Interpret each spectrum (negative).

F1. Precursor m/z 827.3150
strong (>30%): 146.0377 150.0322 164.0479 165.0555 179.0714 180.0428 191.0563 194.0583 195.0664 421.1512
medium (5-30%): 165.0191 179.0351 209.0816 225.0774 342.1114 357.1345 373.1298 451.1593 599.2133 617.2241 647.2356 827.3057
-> Unassigned. Collision energy 27.5.

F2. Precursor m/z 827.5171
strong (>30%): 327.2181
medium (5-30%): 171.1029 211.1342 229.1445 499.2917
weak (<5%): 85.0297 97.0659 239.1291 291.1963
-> Unassigned. Collision energy 27.5.

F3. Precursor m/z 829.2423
strong (>30%): 161.0245 [C9H5O3-] 191.0563 [C7H11O6-] 353.0881 [C16H17O9-] 475.1461 [C20H27O13-]
medium (5-30%): 135.0454 [C8H7O2-] 173.0457 [C7H9O5-] 179.0351 [C9H7O4-]
-> The ion is C36H45O22-. Collision energy 27.5.

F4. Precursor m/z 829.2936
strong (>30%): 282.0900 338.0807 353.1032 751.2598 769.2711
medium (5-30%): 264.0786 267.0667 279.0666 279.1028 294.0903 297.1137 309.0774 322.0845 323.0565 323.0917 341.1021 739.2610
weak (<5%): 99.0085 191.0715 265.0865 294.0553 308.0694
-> Unknown. Collision energy 27.5.

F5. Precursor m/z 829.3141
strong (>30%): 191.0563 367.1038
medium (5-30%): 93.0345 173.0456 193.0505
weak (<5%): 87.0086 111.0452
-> Unknown. Collision energy 27.5.

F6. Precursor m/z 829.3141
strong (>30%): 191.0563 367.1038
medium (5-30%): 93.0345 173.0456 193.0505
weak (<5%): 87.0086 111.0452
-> Unassigned. Collision energy 27.5.

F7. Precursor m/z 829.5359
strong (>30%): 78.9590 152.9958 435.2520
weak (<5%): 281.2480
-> Not annotated. Collision energy 27.5.

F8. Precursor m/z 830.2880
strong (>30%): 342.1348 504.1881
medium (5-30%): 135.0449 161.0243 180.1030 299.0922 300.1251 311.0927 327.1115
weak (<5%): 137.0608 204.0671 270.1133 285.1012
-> Unassigned. Collision energy 27.5.

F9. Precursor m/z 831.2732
strong (>30%): 145.0296 [C9H5O2-] 163.0402 [C9H7O3-] 571.1826 [C29H31O12-] 733.2365 [C35H41O17- (loss of C5H6O2)]
medium (5-30%): 119.0502 [C8H7O-] 407.1357 [C20H23O9-]
weak (<5%): 117.0346 [C8H5O-] 425.1475
-> The ion is C40H47O19-. Collision energy 27.5.

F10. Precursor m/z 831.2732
strong (>30%): 145.0296 [C9H5O2-] 163.0402 [C9H7O3-] 571.1826 [C29H31O12-] 733.2365 [C35H41O17- (loss of C5H6O2)]
medium (5-30%): 119.0502 [C8H7O-] 407.1357 [C20H23O9-]
weak (<5%): 117.0346 [C8H5O-] 425.1475
-> The ion is C40H47O19-. Collision energy 27.5.

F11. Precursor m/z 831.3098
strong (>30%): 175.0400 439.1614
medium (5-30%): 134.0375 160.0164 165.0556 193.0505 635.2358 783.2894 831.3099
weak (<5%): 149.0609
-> No confident match or formula. Collision energy 27.5.

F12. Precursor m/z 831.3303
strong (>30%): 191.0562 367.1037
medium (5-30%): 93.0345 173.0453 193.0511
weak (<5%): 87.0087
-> Unknown. Collision energy 27.5.

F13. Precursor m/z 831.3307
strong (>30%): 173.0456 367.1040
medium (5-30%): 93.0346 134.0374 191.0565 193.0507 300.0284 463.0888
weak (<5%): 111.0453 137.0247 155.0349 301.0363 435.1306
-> Unassigned. Collision energy 27.5.

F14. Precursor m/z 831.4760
strong (>30%): 771.4543 [C40H67O14- (loss of C2H4O2)]
medium (5-30%): 59.0138 [C2H3O2-] 71.0137 85.0294 [C4H5O2-] 89.0243 [C3H5O3-] 101.0243 [C4H5O3-] 113.0244 [C5H5O3-] 119.0350 [C4H7O4-]
weak (<5%): 73.0294
-> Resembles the [M+CH3COO]- spectrum of 26-(Hexopyranosyloxy)-1,21-dihydroxy-9,19-cyclolanost-24-en-3-yl hexopyranoside (CC(=CCCC(CO)C1CCC2(C)C3CCC4C(C)(C)C(OC5OC(CO)C(O)C(O)C5O)CC(O)C45CC35CCC12C)COC1OC(CO)C(O)C(O)C1O, m/z 857.4904); the precursor differs by -C2H2. 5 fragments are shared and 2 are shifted. So [M+CH3COO]- of C40H68O14. Most simply C2H2 fewer, position undetermined. The formula is firmer than the structure. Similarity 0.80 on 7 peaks. Collision energy 27.5.

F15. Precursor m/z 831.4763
strong (>30%): 771.4544 [C40H67O14- (loss of C2H4O2)]
medium (5-30%): 59.0138 [C2H3O2-] 71.0138 85.0295 [C4H5O2-] 89.0244 [C3H5O3-] 101.0245 [C4H5O3-] 113.0246 [C5H5O3-] 119.0349 [C4H7O4-] 161.0459 [C6H9O5-]
weak (<5%): 73.0294 221.0664
-> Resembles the [M+CH3COO]- spectrum of 26-(Hexopyranosyloxy)-1,21-dihydroxy-9,19-cyclolanost-24-en-3-yl hexopyranoside (CC(=CCCC(CO)C1CCC2(C)C3CCC4C(C)(C)C(OC5OC(CO)C(O)C(O)C5O)CC(O)C45CC35CCC12C)COC1OC(CO)C(O)C(O)C1O, m/z 857.4904); the precursor differs by -C2H2. (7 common, 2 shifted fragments) So [M+CH3COO]- of C40H68O14. The formula is firmer than the structure. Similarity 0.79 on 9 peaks. Collision energy 27.5.

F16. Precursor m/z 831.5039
strong (>30%): 255.2330 [C16H31O2-] 277.2175 [C18H29O2-] 831.5033 [C43H76O13P- (precursor)]
medium (5-30%): 78.9590 [O3P-] 96.9694 [H2O4P-] 152.9959 [C3H6O5P-] 241.0120 [C6H10O8P-]
weak (<5%): 223.0013 [C6H8O7P-]
-> [M-H]- of PI 16:0_18:3, C43H77O13P (rule-based lipid annotation). Collision energy 27.5.

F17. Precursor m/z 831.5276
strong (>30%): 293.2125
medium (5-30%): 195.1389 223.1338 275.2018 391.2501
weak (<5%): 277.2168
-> Unassigned. Collision energy 27.5.

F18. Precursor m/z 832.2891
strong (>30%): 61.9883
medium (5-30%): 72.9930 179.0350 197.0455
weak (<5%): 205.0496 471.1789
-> No confident match or formula. Collision energy 27.5.

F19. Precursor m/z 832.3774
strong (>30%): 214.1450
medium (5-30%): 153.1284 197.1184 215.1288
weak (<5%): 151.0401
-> Unknown. Collision energy 27.5.

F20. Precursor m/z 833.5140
strong (>30%): 833.5135 [C43H78O13P- (precursor)]
medium (5-30%): 78.9591 [O3P-] 80.9651 94.9807 152.9959 [C3H6O5P-] 164.9865 225.0072 241.0116 [C6H10O8P-] 255.2329 [C16H31O2-] 279.2330 [C18H31O2-]
weak (<5%): 71.0137 [C3H3O2-] 79.9573 96.9696 [H2O4P-] 101.0245 [C4H5O3-] 125.0247 [C6H5O3-] 134.9761 136.9913 148.9907 152.9857 206.9960 223.0012 [C6H8O7P-] 577.2691
-> [M-H]- of PI 16:0_18:2, C43H79O13P (rule-based lipid annotation). Chain lengths come from the fragments; sn-positions and double-bond positions are open. Collision energy 27.5.

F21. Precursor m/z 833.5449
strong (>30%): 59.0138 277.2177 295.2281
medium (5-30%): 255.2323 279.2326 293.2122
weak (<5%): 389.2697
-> Not annotated. Collision energy 27.5.

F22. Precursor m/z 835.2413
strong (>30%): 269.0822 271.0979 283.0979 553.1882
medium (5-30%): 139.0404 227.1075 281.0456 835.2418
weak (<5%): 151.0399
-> Not annotated. Collision energy 27.5.

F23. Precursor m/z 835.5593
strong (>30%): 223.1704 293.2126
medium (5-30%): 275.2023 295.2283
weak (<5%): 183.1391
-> Not annotated. Collision energy 27.5.

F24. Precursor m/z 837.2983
strong (>30%): 207.0665 [C11H11O4-] 208.0378 [C10H8O5-•] 223.0612 [C11H11O5-] 837.2980 [C43H49O17- (precursor)]
medium (5-30%): 68.9981 [C3HO2-] 138.0324 [C7H6O3-•] 150.0322 [C8H6O3-•] 153.0193 [C7H5O4-] 153.0557 [C8H9O3-] 165.0557 [C9H9O3-] 176.0115 180.0430 [C9H8O4-•] 181.0508 [C9H9O4-] 191.0349 [C10H7O4-] 192.0428 [C10H8O4-•] 193.0144 [C9H5O5-] 193.0506 [C10H9O4-] 640.2178 [C33H36O13-•]
weak (<5%): 139.0398 [C7H7O3-] 178.0275 [C9H6O4-•] 179.0714 [C10H11O3-] 195.0665 [C10H11O4-]
-> Ion C43H49O17-, likely [M-H]- of C43H50O17; structure open. Collision energy 27.5.
Ranked candidates for C43H50O17 [M-H]-: COc1cc(C(O)C(CO)Oc2c(OC)cc(C3OCC4C(c5cc(OC)c(OC(CO)C(=O)c6cc(OC)c(O)c(OC)c6)c(OC)c5)OCC34)cc2OC)ccc1O (in silico) (9%) | COc1ccc(C(O)C(CO)Oc2c(OC)cc(C3OCC4C(c5cc(OC)c(OC(CO)C(=O)c6cc(OC)c(O)c(OC)c6)c(OC)c5)OCC34)cc2OC)cc1O (in silico) (4%) | not listed (87%)

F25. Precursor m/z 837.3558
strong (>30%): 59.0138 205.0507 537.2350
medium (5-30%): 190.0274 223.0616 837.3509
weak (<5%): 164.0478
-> No annotation. Collision energy 27.5.

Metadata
Species named by the depositors: Coptis chinensis
Mass spectrometer: Q Exactive
Data set: Reference metabolome of Coptis chinensis, several tissues, redundant spectra removed
